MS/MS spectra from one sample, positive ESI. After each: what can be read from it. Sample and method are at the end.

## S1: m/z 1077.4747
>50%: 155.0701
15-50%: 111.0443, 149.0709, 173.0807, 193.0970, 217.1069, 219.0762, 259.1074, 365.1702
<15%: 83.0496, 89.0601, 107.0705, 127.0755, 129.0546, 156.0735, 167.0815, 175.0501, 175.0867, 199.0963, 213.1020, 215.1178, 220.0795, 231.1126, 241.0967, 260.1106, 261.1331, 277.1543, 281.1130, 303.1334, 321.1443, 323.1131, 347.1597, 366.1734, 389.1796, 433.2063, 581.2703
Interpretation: No confident match or formula. RT 5.6 min.

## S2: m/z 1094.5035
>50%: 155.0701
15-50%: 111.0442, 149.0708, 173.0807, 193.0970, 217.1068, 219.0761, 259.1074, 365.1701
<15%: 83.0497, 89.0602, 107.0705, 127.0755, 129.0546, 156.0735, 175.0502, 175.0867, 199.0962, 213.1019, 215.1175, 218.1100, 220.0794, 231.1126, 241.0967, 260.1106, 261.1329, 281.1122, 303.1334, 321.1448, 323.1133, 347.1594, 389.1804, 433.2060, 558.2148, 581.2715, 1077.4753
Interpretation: Not annotated. RT 5.6 min.

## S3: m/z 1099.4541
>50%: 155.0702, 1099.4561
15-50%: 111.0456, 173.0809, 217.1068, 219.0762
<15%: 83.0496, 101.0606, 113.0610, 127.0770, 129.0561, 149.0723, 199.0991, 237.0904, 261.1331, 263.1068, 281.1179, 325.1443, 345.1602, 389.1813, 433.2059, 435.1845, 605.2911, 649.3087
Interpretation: Not annotated. RT 5.6 min.

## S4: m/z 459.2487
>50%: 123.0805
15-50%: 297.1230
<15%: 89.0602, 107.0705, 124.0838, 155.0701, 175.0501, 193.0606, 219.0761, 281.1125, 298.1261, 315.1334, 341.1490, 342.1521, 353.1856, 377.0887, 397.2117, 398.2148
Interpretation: Likely formula C25H34N2O6 ([M+H]+, ion C25H35N2O6+). (p = 0.92). RT 5.7 min.
Peak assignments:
- 107.0705 C4H11O3+
- 123.0805 C8H11O+
- 175.0501 C9H7N2O2+
- 193.0606 C9H9N2O3+
- 219.0761 C11H11N2O3+
- 297.1230 C17H17N2O3+ (C8H18O3 lost)
- 315.1334 C17H19N2O4+ (C8H16O2 lost)
- 341.1490 C19H21N2O4+ (C6H14O2 lost)
- 397.2117 C23H29N2O4+ (C2H6O2 lost)

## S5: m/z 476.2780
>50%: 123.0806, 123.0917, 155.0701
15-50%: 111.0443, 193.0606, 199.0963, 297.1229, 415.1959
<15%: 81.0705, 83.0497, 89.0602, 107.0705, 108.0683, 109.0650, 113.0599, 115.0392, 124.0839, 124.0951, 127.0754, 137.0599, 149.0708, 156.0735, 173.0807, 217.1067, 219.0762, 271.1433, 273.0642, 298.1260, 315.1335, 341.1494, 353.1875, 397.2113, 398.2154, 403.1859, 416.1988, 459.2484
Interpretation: Ion formula C25H38N3O6+; adduct and structure open. Another ion of the same compound would help confirm this. (p = 0.90). RT 5.7 min.
Peak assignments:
- 81.0705 C6H9+
- 83.0497 C5H7O+
- 107.0705 C4H11O3+
- 109.0650 C7H9O+
- 111.0443 C6H7O2+
- 113.0599 C6H9O2+
- 115.0392 C5H7O3+
- 123.0806 C8H11O+
- 123.0917 C7H11N2+
- 127.0754 C7H11O2+
- 149.0708 C8H9N2O+
- 193.0606 C9H9N2O3+
- 199.0963 C10H15O4+
- 219.0762 C11H11N2O3+
- 315.1335 C17H19N2O4+ (C8H19NO2 lost)
- 397.2113 C23H29N2O4+ (C2H9NO2 lost)
- 403.1859 C21H27N2O6+ (C4H11N lost)
- 459.2484 C25H35N2O6+ (NH3 lost)

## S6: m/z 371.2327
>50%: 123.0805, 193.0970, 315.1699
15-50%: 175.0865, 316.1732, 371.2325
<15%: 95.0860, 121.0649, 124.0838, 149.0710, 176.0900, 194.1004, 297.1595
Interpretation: Likely formula C22H30N2O3 ([M+H]+, ion C22H31N2O3+). (p = 0.90). RT 5.7 min.
Peak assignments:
- 123.0805 C8H11O+
- 149.0710 C8H9N2O+
- 175.0865 C10H11N2O+ (C12H20O2 lost)
- 193.0970 C10H13N2O2+ (C12H18O lost)
- 297.1595 C18H21N2O2+ (C4H10O lost)
- 315.1699 C18H23N2O3+ (C4H8 lost)
- 371.2325 C22H31N2O3+ (precursor)

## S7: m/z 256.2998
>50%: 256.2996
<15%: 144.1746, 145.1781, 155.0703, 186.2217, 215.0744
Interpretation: Ion formula C17H38N+; adduct and structure open. Likely class: Organonitrogen compounds. (p = 1.00). RT 5.7 min.
Peak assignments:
- 144.1746 C9H22N+ (C8H16 lost)
- 186.2217 C12H28N+ (C5H10 lost)
- 256.2996 C17H38N+ (precursor)

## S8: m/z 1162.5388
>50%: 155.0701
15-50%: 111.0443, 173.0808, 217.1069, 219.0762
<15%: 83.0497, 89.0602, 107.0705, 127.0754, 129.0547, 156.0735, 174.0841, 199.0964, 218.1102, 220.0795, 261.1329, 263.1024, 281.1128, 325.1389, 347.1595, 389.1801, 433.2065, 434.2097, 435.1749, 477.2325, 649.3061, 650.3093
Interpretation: Not annotated. RT 5.8 min.

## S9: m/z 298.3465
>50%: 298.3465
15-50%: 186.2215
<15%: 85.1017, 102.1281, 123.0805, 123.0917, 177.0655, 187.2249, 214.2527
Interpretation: Ion formula C20H44N+; adduct and structure open. Likely class: Organonitrogen compounds. (p = 0.97). RT 5.8 min.
Peak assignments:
- 85.1017 C6H13+
- 102.1281 C6H16N+ (C14H28 lost)
- 186.2215 C12H28N+ (C8H16 lost)
- 214.2527 C14H32N+ (C6H12 lost)
- 298.3465 C20H44N+ (precursor)

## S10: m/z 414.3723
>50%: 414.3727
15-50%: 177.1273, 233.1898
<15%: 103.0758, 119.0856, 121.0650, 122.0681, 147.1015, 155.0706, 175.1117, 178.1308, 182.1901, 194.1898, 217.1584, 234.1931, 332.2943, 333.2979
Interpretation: Likely formula C28H47NO ([M+H]+, ion C28H48NO+). Likely class: Benzene and substituted derivatives. (p = 0.97). RT 5.9 min.
Candidates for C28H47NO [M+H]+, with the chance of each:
- CC(C)(C)c1cc(CCN(C2CCCCC2)C2CCCCC2)cc(C(C)(C)C)c1O (in silico) (20%)
- not listed (80%)
Peak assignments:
- 119.0856 C9H11+
- 121.0650 C8H9O+
- 177.1273 C12H17O+
- 182.1901 C12H24N+
- 233.1898 C16H25O+ (C12H23N lost)
- 332.2943 C22H38NO+ (C6H10 lost)
- 414.3727 C28H48NO+ (precursor)

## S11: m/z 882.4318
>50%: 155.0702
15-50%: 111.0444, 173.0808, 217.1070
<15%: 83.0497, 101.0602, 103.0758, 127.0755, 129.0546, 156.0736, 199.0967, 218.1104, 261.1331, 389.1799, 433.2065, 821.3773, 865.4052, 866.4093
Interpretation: Likely formula C40H64O20 ([M+NH4]+, ion C40H68NO20+). (p = 0.92). RT 5.9 min.
Peak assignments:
- 83.0497 C5H7O+
- 103.0758 C5H11O2+
- 111.0444 C6H7O2+
- 127.0755 C7H11O2+
- 129.0546 C6H9O3+
- 217.1070 C10H17O5+
- 865.4052 C40H65O20+ (NH3 lost)
- 866.4093 C39H64NO20+ (CH4 lost)

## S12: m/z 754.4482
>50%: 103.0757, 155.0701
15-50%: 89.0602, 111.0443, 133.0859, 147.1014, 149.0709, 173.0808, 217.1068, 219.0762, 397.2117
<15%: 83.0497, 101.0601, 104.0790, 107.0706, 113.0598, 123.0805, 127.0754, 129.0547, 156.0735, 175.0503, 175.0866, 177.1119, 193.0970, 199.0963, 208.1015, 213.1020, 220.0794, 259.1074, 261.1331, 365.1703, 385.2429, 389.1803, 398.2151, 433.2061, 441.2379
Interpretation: Not annotated. RT 6.0 min.

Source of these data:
Source: Homo sapiens
Acquired on: Q Exactive
Preparation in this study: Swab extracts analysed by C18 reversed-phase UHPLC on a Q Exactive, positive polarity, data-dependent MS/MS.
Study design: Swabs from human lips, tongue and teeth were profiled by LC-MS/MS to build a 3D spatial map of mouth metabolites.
Material: mouth swab
Method: C18 RP-UHPLC, Q Exactive, positive mode
Study: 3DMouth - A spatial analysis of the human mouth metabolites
